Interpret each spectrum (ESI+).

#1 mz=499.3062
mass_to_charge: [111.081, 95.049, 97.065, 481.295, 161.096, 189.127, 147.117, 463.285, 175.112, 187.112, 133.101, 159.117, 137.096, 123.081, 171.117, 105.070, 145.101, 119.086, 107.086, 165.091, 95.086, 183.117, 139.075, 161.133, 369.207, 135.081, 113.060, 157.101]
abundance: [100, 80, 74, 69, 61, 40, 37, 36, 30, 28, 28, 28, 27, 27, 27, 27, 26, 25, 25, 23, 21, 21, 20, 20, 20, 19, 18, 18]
assignment: ["C7H11O+", "C6H7O+", "C6H9O+", "C30H41O5+", "C11H13O+", "C13H17O+", "C11H15+", "C30H39O4+", "C12H15O+", "C13H15O+", "C10H13+", "C12H15+", "C9H13O+", "C8H11O+", "C13H15+", "C8H9+", "C11H13+", "C9H11+", "C8H11+", "C10H13O2+", "C7H11+", "C14H15+", "C8H11O2+", "C12H17+", "C23H29O4+", "C9H11O+", "C6H9O2+", "C12H13+"]
Annotation?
Ion formula C30H43O6+; adduct and structure open. Likely class: Steroids and steroid derivatives. Confidence 1.00. RT = 3.7 min

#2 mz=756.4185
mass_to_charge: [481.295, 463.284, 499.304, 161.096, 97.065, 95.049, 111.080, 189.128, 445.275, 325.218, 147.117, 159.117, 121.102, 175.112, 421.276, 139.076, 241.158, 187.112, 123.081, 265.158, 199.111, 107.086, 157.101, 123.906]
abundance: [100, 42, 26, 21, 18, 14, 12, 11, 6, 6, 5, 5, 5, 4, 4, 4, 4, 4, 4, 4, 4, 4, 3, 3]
assignment: [null, null, "C30H43O6+", "C11H13O+", "C6H9O+", "C6H7O+", "C7H11O+", "C13H17O+", null, null, "C11H15+", "C12H15+", "C9H13+", "C12H15O+", null, "C8H11O2+", "C17H21O+", "C13H15O+", "C8H11O+", null, null, "C8H11+", "C12H13+", null]
Best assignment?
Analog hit: Cucurbitacin B 2-O-beta-D-glucoside | CC(=O)OC(C)(C)C=CC(=O)C(C)(O)C1C(O)CC2(C)C3CC=C4C(CC(OC5OC(CO)C(O)C(O)C5O)C(=O)C4(C)C)C3(C)C(=O)CC12C | [M+NH4]+ | delta +18.0106 | +H2O. That gives C38H62NO14+. The scaffold is a hypothesis. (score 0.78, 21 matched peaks). RT = 3.3 min

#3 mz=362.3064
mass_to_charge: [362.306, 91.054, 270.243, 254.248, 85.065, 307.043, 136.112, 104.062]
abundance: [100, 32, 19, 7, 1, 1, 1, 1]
assignment: ["precursor", "C7H7+", "C16H32NO2+", "C16H32NO+", "C5H9O+", null, null, null]
Identity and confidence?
Ion formula C23H40NO2+; adduct and structure open. Confidence 1.00. RT = 3.5 min

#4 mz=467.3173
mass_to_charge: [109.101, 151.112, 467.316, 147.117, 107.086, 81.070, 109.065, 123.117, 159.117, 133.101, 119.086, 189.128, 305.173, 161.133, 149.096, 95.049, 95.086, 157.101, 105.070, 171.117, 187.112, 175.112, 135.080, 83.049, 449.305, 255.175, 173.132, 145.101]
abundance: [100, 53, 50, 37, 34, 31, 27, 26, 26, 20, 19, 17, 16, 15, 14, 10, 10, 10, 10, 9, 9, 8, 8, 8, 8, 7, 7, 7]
assignment: ["C8H13+", "C10H15O+", "precursor", "C11H15+", "C8H11+", "C6H9+", "C7H9O+", "C9H15+", "C12H15+", "C10H13+", "C9H11+", "C13H17O+", null, "C12H17+", "C10H13O+", "C6H7O+", "C7H11+", "C12H13+", "C8H9+", "C13H15+", "C13H15O+", "C12H15O+", "C9H11O+", "C5H7O+", "C30H41O3+", "C18H23O+", "C13H17+", "C11H13+"]
What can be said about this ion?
Ion formula C30H43O4+; adduct and structure open. Confidence 0.97. RT = 3.3 min

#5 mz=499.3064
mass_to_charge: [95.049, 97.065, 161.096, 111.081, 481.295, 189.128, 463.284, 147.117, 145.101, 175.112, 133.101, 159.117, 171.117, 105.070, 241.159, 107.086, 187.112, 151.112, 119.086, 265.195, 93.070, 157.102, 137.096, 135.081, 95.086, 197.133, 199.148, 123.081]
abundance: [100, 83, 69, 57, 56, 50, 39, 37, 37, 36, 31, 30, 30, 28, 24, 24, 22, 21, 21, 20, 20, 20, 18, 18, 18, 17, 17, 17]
assignment: ["C6H7O+", "C6H9O+", "C11H13O+", "C7H11O+", "C30H41O5+", "C13H17O+", "C30H39O4+", "C11H15+", "C11H13+", "C12H15O+", "C10H13+", "C12H15+", "C13H15+", "C8H9+", "C17H21O+", "C8H11+", "C13H15O+", "C10H15O+", "C9H11+", "C20H25+", "C7H9+", "C12H13+", "C9H13O+", "C9H11O+", "C7H11+", "C15H17+", "C15H19+", "C8H11O+"]
What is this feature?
Ion formula C30H43O6+; adduct and structure open. Likely class: Steroids and steroid derivatives. Confidence 1.00. RT = 3.4 min

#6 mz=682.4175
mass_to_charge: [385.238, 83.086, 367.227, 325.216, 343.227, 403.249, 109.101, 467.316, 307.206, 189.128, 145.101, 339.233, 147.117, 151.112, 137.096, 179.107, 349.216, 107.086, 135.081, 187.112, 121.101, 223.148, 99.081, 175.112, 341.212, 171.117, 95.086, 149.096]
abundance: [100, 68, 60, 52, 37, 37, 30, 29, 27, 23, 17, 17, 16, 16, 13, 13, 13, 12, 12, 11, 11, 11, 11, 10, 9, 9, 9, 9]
assignment: ["C24H33O4+", "C6H11+", "C24H31O3+", "C22H29O2+", "C22H31O3+", "C24H35O5+", "C8H13+", null, "C22H27O+", "C13H17O+", "C11H13+", "C23H31O2+", "C11H15+", "C10H15O+", "C9H13O+", "C11H15O2+", "C24H29O2+", "C8H11+", "C9H11O+", "C13H15O+", "C9H13+", "C17H19+", "C6H11O+", "C12H15O+", "C22H29O3+", "C13H15+", "C7H11+", "C10H13O+"]
Which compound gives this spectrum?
C36H60NO11+; most likely C36H56O11 as [M+NH4]+. No structure assigned. Likely class: Steroids and steroid derivatives. Confidence 0.99. RT = 3.2 min

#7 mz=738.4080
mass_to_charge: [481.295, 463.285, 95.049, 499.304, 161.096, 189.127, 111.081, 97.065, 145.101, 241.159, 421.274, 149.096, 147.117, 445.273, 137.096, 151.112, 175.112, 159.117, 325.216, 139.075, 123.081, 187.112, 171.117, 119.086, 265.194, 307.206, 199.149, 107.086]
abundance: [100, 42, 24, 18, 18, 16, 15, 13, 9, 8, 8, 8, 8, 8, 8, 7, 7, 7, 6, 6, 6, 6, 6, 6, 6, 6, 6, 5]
assignment: ["C30H41O5+", null, "C6H7O+", null, "C11H13O+", "C13H17O+", "C7H11O+", "C6H9O+", "C11H13+", "C17H21O+", "C28H37O3+", "C10H13O+", "C11H15+", null, "C9H13O+", "C10H15O+", "C12H15O+", "C12H15+", "C22H29O2+", "C8H11O2+", "C8H11O+", "C13H15O+", "C13H15+", "C9H11+", "C20H25+", "C22H27O+", "C15H19+", "C8H11+"]
What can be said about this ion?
Tentative: Cucurbitacin B 2-O-beta-D-glucoside (C38H56O13, [M+NH4]+), CC(=O)OC(C)(C)C=CC(=O)C(C)(O)C1C(O)CC2(C)C3CC=C4C(CC(OC5OC(CO)C(O)C(O)C5O)C(=O)C4(C)C)C3(C)C(=O)CC12C, or a close isomer. (Steroids and steroid derivatives). RT = 3.6 min

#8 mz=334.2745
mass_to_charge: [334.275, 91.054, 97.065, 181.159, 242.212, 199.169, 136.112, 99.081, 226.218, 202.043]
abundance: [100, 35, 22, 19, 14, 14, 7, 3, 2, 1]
assignment: ["precursor", "C7H7+", "C6H9O+", "C12H21O+", "C14H28NO2+", "C12H23O2+", "C9H14N+", "C6H11O+", null, null]
Which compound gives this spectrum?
Ion formula C21H36NO2+; adduct and structure open. Confidence 0.99. RT = 3.6 min

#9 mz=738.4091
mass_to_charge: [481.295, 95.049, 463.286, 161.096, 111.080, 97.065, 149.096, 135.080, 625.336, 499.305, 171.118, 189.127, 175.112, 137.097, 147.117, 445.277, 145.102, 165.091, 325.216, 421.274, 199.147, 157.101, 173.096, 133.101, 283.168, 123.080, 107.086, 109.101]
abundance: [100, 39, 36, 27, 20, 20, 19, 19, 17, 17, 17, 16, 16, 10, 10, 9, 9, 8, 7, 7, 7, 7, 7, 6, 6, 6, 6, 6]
assignment: ["C30H41O5+", "C6H7O+", null, "C11H13O+", "C7H11O+", "C6H9O+", "C10H13O+", "C9H11O+", null, null, "C13H15+", "C13H17O+", "C12H15O+", "C9H13O+", "C11H15+", null, "C11H13+", "C10H13O2+", "C22H29O2+", "C28H37O3+", null, "C12H13+", null, "C10H13+", null, "C8H11O+", "C8H11+", "C8H13+"]
Annotation?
C38H56O13, [M+NH4]+: Cucurbitacin B 2-O-beta-D-glucoside or an isomer (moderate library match). CC(=O)OC(C)(C)C=CC(=O)C(C)(O)C1C(O)CC2(C)C3CC=C4C(CC(OC5OC(CO)C(O)C(O)C5O)C(=O)C4(C)C)C3(C)C(=O)CC12C. (Lipids and lipid-like molecules > Steroids and steroid derivatives). RT = 3.4 min

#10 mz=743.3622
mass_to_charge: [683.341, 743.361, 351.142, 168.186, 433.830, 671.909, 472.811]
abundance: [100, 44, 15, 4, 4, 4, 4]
assignment: ["C36H52NaO11+", "precursor", "C16H24NaO7+", null, null, null, null]
Best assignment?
C38H56NaO13+; most likely C38H56O13 as [M+Na]+. No structure assigned. Likely class: Steroids and steroid derivatives. Confidence 0.98. RT = 3.5 min.
Chance of each structure for C38H56O13 [M+Na]+: Cucurbitacin B 2-O-beta-D-glucoside, CC(=O)OC(C)(C)C=CC(=O)C(C)(O)C1C(O)CC2(C)C3CC=C4C(CC(OC5OC(CO)C(O)C(O)C5O)C(=O)C4(C)C)C3(C)C(=O)CC12C, p=17%; CC(=O)OC(C)(C)C=CC(=O)C(C)(O)C1C(OC2OC(CO)C(O)C(O)C2O)CC2(C)C3CC=C4C(CC(O)C(=O)C4(C)C)C3(C)C(=O)CC12C, p=4%; something else, p=79%

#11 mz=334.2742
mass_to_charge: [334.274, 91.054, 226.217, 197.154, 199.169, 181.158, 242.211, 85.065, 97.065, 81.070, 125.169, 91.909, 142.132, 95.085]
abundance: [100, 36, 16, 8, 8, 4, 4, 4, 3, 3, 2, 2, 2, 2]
assignment: ["precursor", "C7H7+", "C14H28NO+", "C12H21O2+", "C12H23O2+", "C12H21O+", "C14H28NO2+", "C5H9O+", "C6H9O+", "C6H9+", null, null, null, "C7H11+"]
Best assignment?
Ion formula C21H36NO2+; adduct and structure open. Confidence 0.99. RT = 3.2 min

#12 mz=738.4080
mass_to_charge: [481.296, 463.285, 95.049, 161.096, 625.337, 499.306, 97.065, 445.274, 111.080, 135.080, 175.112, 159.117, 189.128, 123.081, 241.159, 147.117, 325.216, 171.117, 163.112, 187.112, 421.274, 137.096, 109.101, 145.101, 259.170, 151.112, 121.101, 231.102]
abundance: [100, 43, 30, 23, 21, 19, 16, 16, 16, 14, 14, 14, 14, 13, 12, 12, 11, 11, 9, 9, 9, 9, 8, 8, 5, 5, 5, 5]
assignment: ["C30H41O5+", null, "C6H7O+", "C11H13O+", null, null, "C6H9O+", null, "C7H11O+", "C9H11O+", "C12H15O+", "C12H15+", "C13H17O+", "C8H11O+", "C17H21O+", "C11H15+", "C22H29O2+", "C13H15+", "C11H15O+", "C13H15O+", "C28H37O3+", "C9H13O+", "C8H13+", "C11H13+", null, "C10H15O+", "C9H13+", "C14H15O3+"]
What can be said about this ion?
[M+NH4]+ of C38H56O13. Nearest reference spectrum Cucurbitacin B 2-O-beta-D-glucoside, C1C=C2C(CC(OC3OC(CO)C(O)C(O)C3O)C(=O)C2(C)C)C2(C)C(=O)CC3(C)C(C(C)(O)C(=O)C=CC(C)(C)OC(C)=O)C(O)CC3(C)C12; the fit is partial, so an isomer is as likely. Belongs to Lipids and lipid-like molecules / Steroids and steroid derivatives. RT = 3.5 min

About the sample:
Sample origin: Cucumis melo
Mass spectrometer: Q Exactive
Treatment: uninoculated control
Time: 5 days
Material: root, end section
Project: bacterized roots
